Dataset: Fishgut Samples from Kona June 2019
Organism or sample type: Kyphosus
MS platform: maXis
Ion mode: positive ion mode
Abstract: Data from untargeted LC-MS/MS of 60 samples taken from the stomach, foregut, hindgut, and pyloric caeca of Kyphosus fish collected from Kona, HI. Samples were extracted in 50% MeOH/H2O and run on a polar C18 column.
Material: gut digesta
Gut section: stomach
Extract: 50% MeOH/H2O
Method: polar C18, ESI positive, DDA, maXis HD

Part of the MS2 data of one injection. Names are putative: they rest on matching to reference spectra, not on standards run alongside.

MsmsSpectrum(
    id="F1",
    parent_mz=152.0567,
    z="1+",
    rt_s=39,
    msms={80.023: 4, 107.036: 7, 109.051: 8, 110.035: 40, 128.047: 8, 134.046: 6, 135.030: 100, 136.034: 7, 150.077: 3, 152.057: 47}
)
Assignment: Neutral formula C5H5N5O ([M+H]+); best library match guanine, SMILES n1c(N)[nH]c2nc[nH]c2c1=O.
Fragment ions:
  109.051 C4H5N4+ (loss of HNCO)
  110.035 C4H4N3O+ (loss of CH2N2)
  134.046 C5H4N5+ (loss of H2O)
  135.030 C5H3N4O+ (loss of NH3)
  152.057 C5H6N5O+ (precursor)

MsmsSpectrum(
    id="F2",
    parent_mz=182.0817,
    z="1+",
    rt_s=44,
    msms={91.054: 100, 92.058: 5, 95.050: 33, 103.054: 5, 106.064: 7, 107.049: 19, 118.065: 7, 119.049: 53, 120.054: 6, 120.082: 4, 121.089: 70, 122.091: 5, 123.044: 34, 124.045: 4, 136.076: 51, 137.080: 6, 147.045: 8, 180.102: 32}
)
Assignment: [M+H]+ of C9H11NO3. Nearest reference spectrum Tyrosine, NC(Cc1ccc(O)cc1)C(=O)O; the fit is partial, so an isomer is as likely. The spectrum does not separate it from 3-Hydroxyphenylalanine (NC(Cc1cccc(O)c1)C(=O)O).
Fragment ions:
  91.054 C7H7+ (loss of C2H5NO3)
  95.050 C6H7O+ (loss of C3H5NO2)
  103.054 C8H7+ (loss of CH5NO3)
  107.049 C7H7O+ (loss of C2H5NO2)
  118.065 C8H8N+ (loss of CH2O2 + H2O)
  119.049 C8H7O+ (loss of CH5NO2)
  123.044 C7H7O2+ (loss of C2H5NO)
  136.076 C8H10NO+ (loss of CH2O2)
  147.045 C9H7O2+ (loss of H2O + NH3)

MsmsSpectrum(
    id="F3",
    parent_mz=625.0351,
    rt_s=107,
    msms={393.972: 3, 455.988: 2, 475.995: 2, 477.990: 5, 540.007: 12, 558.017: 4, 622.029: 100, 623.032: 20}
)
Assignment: Unknown.

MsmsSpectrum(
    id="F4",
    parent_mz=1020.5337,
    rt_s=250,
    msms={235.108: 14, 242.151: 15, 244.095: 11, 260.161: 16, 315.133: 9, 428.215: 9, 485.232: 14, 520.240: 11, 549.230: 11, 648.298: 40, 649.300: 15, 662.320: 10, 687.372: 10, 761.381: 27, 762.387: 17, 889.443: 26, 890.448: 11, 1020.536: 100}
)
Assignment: No annotation.

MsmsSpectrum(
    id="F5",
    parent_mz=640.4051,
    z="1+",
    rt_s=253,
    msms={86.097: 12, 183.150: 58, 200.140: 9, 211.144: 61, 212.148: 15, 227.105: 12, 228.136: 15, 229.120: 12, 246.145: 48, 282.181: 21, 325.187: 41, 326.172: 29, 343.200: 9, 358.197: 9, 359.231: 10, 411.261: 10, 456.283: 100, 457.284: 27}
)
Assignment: C30H54N7O8+; most likely C30H53N7O8 as [M+H]+. No structure assigned.
Fragment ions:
  86.097 C5H12N+
  183.150 C10H19N2O+
  200.140 C9H18N3O2+
  211.144 C11H19N2O2+
  227.105 C11H11N6+
  282.181 C14H24N3O3+
  358.197 C16H28N3O6+
  411.261 C20H35N4O5+
  456.283 C21H38N5O6+

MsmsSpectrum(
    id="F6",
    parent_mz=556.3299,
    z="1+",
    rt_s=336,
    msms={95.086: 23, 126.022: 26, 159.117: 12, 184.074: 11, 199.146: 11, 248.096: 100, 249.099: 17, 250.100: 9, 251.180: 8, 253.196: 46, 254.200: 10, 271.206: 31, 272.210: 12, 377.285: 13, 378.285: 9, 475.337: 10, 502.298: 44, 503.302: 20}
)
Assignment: The ion is C29H50NO7S+.
Fragment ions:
  95.086 C7H11+
  126.022 C2H8NO3S+
  159.117 C12H15+
  184.074 C9H12O4+•
  248.096 C10H18NO4S+
  251.180 C19H23+
  253.196 C19H25+
  271.206 C19H27O+
  377.285 C27H37O+
  502.298 C29H44NO4S+ (loss of 3 H2O)
Possible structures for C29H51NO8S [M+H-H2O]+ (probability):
  0.13 CC(CCC(O)C(C)C1C(O)CC2C3C(O)CC4CC(O)CCC4(C)C3CCC21C)C(=O)NCCS(=O)(=O)O (in silico)
  0.87 something else

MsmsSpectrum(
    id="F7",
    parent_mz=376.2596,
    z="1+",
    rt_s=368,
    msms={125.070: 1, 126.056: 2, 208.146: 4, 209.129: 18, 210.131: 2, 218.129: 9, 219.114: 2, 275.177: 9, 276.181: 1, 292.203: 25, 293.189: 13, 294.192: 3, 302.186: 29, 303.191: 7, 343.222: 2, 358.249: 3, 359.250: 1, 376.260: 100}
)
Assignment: The ion is C21H34N3O3+.
Fragment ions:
  125.070 C6H9N2O+
  126.056 C6H8NO2+
  208.146 C13H20O2+•
  209.129 C11H17N2O2+
  218.129 C12H16N3O+
  219.114 C12H15N2O2+
  275.177 C16H23N2O2+
  292.203 C16H26N3O2+ (loss of C5H8O)
  293.189 C19H23N3+•
  302.186 C17H24N3O2+ (loss of C4H10O)
  358.249 C21H32N3O2+ (loss of H2O)
  376.260 C21H34N3O3+ (precursor)

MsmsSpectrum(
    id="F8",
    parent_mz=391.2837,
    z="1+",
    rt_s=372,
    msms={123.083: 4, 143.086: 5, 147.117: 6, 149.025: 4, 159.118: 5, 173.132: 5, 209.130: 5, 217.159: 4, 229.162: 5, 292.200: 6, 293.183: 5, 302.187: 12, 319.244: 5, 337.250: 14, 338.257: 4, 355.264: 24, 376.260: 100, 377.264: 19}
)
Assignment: The ion is C24H39O4+. Likely class: Steroids and steroid derivatives.
Fragment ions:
  143.086 C11H11+
  147.117 C11H15+
  159.118 C12H15+
  173.132 C13H17+
  217.159 C15H21O+
  302.187 C19H26O3+•
  355.264 C24H35O2+ (loss of 2 H2O)
  376.260 C23H36O4+•
Possible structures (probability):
  0.28 Apocholic acid, CC(CCC(=O)O)C1CCC2=C3CCC4CC(O)CCC4(C)C3CC(O)C21C as [M+H]+
  0.04 Muricholic acid, CC(CCC(=O)O)C1CCC2C3C(O)C(O)C4CC(O)CCC4(C)C3CCC12C as [M+H-H2O]+
  0.03 CC(CCC(=O)O)C1CCC2C3CC(=O)C4CC(O)CCC4(C)C3CCC12C as [M+H]+
  0.65 something else
